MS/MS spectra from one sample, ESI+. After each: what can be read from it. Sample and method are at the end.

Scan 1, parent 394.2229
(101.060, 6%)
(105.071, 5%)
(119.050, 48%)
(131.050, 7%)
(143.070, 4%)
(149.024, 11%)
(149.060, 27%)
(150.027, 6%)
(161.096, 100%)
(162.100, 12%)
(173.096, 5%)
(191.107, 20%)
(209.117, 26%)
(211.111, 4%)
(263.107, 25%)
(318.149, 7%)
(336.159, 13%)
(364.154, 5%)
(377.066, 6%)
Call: C21H32NO6+; most likely C21H28O6 as [M+NH4]+. No structure assigned. (p = 0.92). Retention 430 s.
Structure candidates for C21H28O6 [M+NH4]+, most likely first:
Bisphenol A bis(2,3-dihydroxypropyl) ether, CC(C)(c1ccc(OCC(O)CO)cc1)c1ccc(OCC(O)CO)cc1 31%
CC(C)(c1ccccc1OCC(O)CO)c1ccccc1OCC(O)CO 4%
something else 65%
Peak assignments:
336.159: C18H24O6+•
263.107: C18H15O2+
211.111: C15H15O+
209.117: C12H17O3+
191.107: C12H15O2+
173.096: C12H13O+
161.096: C11H13O+
149.060: C9H9O2+
149.024: C8H5O3+
143.070: C7H11O3+
131.050: C9H7O+
119.050: C8H7O+
105.071: C8H9+
101.060: C5H9O2+

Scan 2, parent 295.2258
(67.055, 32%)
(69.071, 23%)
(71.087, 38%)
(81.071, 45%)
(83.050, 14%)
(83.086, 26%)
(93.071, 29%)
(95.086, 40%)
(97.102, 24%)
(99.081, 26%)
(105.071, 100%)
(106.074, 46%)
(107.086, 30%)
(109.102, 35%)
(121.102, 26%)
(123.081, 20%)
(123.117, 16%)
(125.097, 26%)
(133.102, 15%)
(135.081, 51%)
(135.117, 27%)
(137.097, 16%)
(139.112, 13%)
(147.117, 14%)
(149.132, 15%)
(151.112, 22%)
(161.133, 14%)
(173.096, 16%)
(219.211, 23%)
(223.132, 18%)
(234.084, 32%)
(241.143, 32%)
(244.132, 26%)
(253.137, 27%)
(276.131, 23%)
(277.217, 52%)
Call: C18H31O3+; most likely C18H30O3 as [M+H]+. No structure assigned. (p = 0.85). Retention 439 s.
Peak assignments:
277.217: C18H29O2+ loss of H2O
219.211: C16H27+ loss of C2H4O3
161.133: C12H17+
151.112: C10H15O+
149.132: C11H17+
147.117: C11H15+
139.112: C9H15O+
137.097: C9H13O+
135.117: C10H15+
133.102: C10H13+
125.097: C8H13O+
123.117: C9H15+
123.081: C8H11O+
121.102: C9H13+
109.102: C8H13+
107.086: C8H11+
105.071: C8H9+
99.081: C6H11O+
97.102: C7H13+
95.086: C7H11+
93.071: C7H9+
83.086: C6H11+
83.050: C5H7O+
81.071: C6H9+
71.087: C5H11+
69.071: C5H9+
67.055: C5H7+

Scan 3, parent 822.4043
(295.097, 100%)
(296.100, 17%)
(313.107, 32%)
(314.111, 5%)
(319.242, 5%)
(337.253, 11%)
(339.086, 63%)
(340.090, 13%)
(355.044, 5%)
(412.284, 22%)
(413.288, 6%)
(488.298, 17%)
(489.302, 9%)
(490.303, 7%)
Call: Unassigned. Retention 437 s.

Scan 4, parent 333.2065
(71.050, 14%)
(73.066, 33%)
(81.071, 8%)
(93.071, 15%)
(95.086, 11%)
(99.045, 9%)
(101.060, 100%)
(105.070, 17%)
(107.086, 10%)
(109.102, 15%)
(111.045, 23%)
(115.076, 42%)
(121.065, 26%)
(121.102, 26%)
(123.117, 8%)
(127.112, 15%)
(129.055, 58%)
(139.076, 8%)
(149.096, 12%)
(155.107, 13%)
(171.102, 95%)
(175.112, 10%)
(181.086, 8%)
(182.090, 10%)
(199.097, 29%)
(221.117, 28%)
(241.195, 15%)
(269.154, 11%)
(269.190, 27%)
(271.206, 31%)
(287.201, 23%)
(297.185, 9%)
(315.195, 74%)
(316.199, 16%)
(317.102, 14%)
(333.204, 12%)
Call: Ion formula C20H29O4+; adduct and structure open. (p = 1.00). Retention 428 s.
Peak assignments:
333.204: C20H29O4+ precursor
315.195: C20H27O3+ loss of H2O
297.185: C20H25O2+ loss of 2 H2O
287.201: C19H27O2+ loss of CH2O2
271.206: C19H27O+ loss of CH2O3
269.190: C19H25O+ loss of CH2O2 + H2O
269.154: C18H21O2+ loss of C2H8O2
241.195: C18H25+ loss of C2H4O4
221.117: C13H17O3+
199.097: C10H15O4+
181.086: C10H13O3+
175.112: C12H15O+
171.102: C9H15O3+
155.107: C9H15O2+
149.096: C10H13O+
139.076: C8H11O2+
129.055: C6H9O3+
127.112: C8H15O+
123.117: C9H15+
121.102: C9H13+
115.076: C6H11O2+
111.045: C6H7O2+
109.102: C8H13+
107.086: C8H11+
105.070: C8H9+
101.060: C5H9O2+
99.045: C5H7O2+
95.086: C7H11+
93.071: C7H9+
81.071: C6H9+
73.066: C4H9O+
71.050: C4H7O+

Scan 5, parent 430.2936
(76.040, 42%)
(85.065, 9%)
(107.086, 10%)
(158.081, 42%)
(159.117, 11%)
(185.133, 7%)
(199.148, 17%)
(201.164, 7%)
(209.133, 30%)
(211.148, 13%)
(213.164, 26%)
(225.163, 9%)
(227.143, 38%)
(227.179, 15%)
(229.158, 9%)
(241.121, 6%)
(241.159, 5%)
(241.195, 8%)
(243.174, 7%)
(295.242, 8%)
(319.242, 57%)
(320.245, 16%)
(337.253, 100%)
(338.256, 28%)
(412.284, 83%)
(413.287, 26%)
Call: Ion formula C26H40NO4+; adduct and structure open. (p = 1.00). Retention 438 s.
Peak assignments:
412.284: C26H38NO3+ loss of H2O
337.253: C24H33O+ loss of C2H7NO3
319.242: C24H31+
295.242: C22H31+
243.174: C17H23O+
241.195: C18H25+
241.159: C17H21O+
229.158: C16H21O+
227.143: C16H19O+
225.163: C17H21+
213.164: C16H21+
211.148: C16H19+
209.133: C16H17+
201.164: C15H21+
199.148: C15H19+
185.133: C14H17+
159.117: C12H15+
158.081: C7H12NO3+
107.086: C8H11+
85.065: C5H9O+
76.040: C2H6NO2+

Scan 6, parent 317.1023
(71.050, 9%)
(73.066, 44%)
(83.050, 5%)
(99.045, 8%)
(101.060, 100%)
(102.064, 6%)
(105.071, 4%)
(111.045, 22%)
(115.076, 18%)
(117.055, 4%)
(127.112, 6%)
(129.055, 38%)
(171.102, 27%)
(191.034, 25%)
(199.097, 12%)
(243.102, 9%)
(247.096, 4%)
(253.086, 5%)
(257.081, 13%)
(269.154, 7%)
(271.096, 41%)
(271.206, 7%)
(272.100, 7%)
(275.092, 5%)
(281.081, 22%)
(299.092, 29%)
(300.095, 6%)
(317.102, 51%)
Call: C17H17O6+; most likely C17H16O6 as [M+H]+. No structure assigned. (p = 0.85). Retention 429 s.
Peak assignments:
317.102: C17H17O6+ precursor
299.092: C17H15O5+ loss of H2O
281.081: C17H13O4+ loss of 2 H2O
275.092: C15H15O5+ loss of C2H2O
271.096: C16H15O4+ loss of CH2O2
257.081: C15H13O4+ loss of C2H4O2
253.086: C16H13O3+ loss of CH2O2 + H2O
247.096: C14H15O4+ loss of C3H2O2
243.102: C15H15O3+ loss of C2H2O3
191.034: C10H7O4+
129.055: C6H9O3+
117.055: C5H9O3+
115.076: C6H11O2+
111.045: C6H7O2+
105.071: C8H9+
101.060: C5H9O2+
99.045: C5H7O2+
83.050: C5H7O+
73.066: C4H9O+
71.050: C4H7O+

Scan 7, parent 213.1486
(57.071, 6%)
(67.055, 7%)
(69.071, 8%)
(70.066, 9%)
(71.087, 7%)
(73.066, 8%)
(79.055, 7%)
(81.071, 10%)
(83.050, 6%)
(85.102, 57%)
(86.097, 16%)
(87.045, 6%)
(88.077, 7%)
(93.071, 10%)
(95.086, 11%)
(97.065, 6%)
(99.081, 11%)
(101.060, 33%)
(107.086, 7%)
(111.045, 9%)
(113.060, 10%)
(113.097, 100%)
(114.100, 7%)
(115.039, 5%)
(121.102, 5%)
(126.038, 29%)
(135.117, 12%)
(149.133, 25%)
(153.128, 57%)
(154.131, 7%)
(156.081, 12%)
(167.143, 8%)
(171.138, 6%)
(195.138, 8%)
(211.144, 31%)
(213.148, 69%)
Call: Level 4: C12H21O3+. Retention 424 s.
Peak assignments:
195.138: C12H19O2+ loss of H2O
171.138: C10H19O2+ loss of C2H2O
167.143: C11H19O+ loss of CH2O2
153.128: C10H17O+ loss of C2H4O2
149.133: C11H17+ loss of CH2O2 + H2O
135.117: C10H15+ loss of C2H6O3
121.102: C9H13+ loss of C3H8O3
115.039: C5H7O3+ loss of C7H14
113.097: C7H13O+
113.060: C6H9O2+
111.045: C6H7O2+
107.086: C8H11+
101.060: C5H9O2+
99.081: C6H11O+
97.065: C6H9O+
95.086: C7H11+
93.071: C7H9+
87.045: C4H7O2+
85.102: C6H13+
83.050: C5H7O+
81.071: C6H9+
79.055: C6H7+
73.066: C4H9O+
71.087: C5H11+
69.071: C5H9+
67.055: C5H7+
57.071: C4H9+

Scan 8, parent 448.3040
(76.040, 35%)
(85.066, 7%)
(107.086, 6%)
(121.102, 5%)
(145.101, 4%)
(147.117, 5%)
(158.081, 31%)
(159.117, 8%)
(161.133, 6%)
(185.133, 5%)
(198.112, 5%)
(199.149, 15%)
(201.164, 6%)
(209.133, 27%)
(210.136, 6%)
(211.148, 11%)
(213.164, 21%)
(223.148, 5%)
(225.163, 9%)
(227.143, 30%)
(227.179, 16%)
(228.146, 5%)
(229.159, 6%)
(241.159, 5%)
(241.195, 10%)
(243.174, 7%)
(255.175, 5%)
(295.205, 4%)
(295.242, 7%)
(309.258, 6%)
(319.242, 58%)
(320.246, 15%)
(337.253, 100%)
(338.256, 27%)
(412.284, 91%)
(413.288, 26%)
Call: Putatively glycocholic acid (C26H43NO6, [M+H-H2O]+): CC(CCC(=O)NCC(=O)O)C1CCC2C3C(O)CC4CC(O)CCC4(C)C3CC(O)C12C. Retention 438 s.
Peak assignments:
412.284: C26H38NO3+ loss of 2 H2O
337.253: C24H33O+
319.242: C24H31+
309.258: C23H33+
295.242: C22H31+
241.195: C18H25+
241.159: C17H21O+
229.159: C16H21O+
227.143: C16H19O+
225.163: C17H21+
213.164: C16H21+
211.148: C16H19+
209.133: C16H17+
201.164: C15H21+
199.149: C15H19+
198.112: C10H16NO3+
185.133: C14H17+
161.133: C12H17+
159.117: C12H15+
158.081: C7H12NO3+ (piece *C(C)CCC(=O)NCC(=O)O)
147.117: C11H15+
145.101: C11H13+
121.102: C9H13+
107.086: C8H11+
85.066: C5H9O+
76.040: C2H6NO2+

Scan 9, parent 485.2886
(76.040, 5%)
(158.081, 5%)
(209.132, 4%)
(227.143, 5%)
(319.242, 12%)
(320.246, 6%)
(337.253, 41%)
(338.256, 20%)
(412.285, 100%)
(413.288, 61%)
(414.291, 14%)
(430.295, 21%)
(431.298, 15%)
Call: Ion formula C27H42NaO6+; adduct and structure open. Another ion of the same compound would help confirm this. (p = 0.92). Retention 434 s.
Peak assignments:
412.285: C23H40O6+•
319.242: C24H31+
227.143: C16H19O+
209.132: C16H17+

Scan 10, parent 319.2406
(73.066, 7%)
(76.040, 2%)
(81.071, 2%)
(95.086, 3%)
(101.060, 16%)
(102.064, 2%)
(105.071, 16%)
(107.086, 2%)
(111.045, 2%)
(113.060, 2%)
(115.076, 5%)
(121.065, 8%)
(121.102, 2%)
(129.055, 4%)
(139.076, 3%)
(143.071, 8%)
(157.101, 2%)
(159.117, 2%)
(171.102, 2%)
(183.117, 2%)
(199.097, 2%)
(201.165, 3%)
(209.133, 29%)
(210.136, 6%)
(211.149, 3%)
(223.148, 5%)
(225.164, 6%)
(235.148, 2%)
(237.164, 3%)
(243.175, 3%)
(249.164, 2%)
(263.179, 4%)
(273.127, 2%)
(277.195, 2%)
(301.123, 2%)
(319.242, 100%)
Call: Ion formula C24H31+; adduct and structure open. May be an in-source fragment. (p = 0.96). Retention 435 s.
Peak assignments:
319.242: C24H31+ precursor
277.195: C21H25+ loss of C3H6
263.179: C20H23+ loss of C4H8
249.164: C19H21+ loss of C5H10
237.164: C18H21+ loss of C6H10
235.148: C18H19+ loss of C6H12
225.164: C17H21+ loss of C7H10
223.148: C17H19+ loss of C7H12
211.149: C16H19+
209.133: C16H17+
201.165: C15H21+
183.117: C14H15+
159.117: C12H15+
157.101: C12H13+
121.102: C9H13+
107.086: C8H11+
105.071: C8H9+
95.086: C7H11+
81.071: C6H9+

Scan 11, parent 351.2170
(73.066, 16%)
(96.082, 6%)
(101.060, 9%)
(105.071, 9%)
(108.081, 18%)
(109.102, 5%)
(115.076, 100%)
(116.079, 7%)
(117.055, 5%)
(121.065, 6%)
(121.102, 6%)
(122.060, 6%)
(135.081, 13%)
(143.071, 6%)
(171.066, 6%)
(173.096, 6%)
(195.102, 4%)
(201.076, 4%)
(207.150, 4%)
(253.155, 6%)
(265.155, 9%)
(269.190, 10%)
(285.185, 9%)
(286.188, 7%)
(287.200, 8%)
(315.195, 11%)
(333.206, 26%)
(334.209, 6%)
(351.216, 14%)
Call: Ion formula C20H31O5+; adduct and structure open. (p = 1.00). Retention 427 s.
Peak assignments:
351.216: C20H31O5+ precursor
333.206: C20H29O4+ loss of H2O
315.195: C20H27O3+ loss of 2 H2O
287.200: C19H27O2+ loss of CH2O2 + H2O
285.185: C19H25O2+ loss of CH6O3
269.190: C19H25O+ loss of CH6O4
201.076: C9H13O5+
195.102: C11H15O3+
173.096: C12H13O+
171.066: C8H11O4+
143.071: C7H11O3+
121.102: C9H13+
117.055: C5H9O3+
115.076: C6H11O2+
109.102: C8H13+
105.071: C8H9+
101.060: C5H9O2+
73.066: C4H9O+

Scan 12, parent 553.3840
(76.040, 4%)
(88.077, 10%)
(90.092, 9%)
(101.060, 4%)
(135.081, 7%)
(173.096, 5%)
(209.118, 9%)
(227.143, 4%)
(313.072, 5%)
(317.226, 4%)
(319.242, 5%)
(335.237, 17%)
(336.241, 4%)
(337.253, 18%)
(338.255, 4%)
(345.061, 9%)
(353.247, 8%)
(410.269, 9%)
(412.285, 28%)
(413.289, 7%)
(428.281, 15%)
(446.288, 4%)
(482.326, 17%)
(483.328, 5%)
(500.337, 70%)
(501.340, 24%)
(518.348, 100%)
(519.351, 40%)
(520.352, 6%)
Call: C30H53N2O7+; most likely C30H49NO7 as [M+NH4]+. No structure assigned. Class: Steroids and steroid derivatives. (p = 0.91). Retention 434 s.
Peak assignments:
518.348: C30H48NO6+ loss of H2O + NH3
500.337: C30H46NO5+ loss of 2 H2O + NH3
412.285: C23H40O6+•
227.143: C16H19O+
209.118: C12H17O3+
173.096: C12H13O+
101.060: C5H9O2+
90.092: C4H12NO+
88.077: C4H10NO+
76.040: C2H6NO2+

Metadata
Source: Fusarium fujikuroi
Acquired on: Q Exactive
Medium: low-nitrogen ICI medium (6 mM NH4NO3)
Material: culture extract
Treatment: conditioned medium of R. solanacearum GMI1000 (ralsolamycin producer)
Dataset: Fusarium
MassIVE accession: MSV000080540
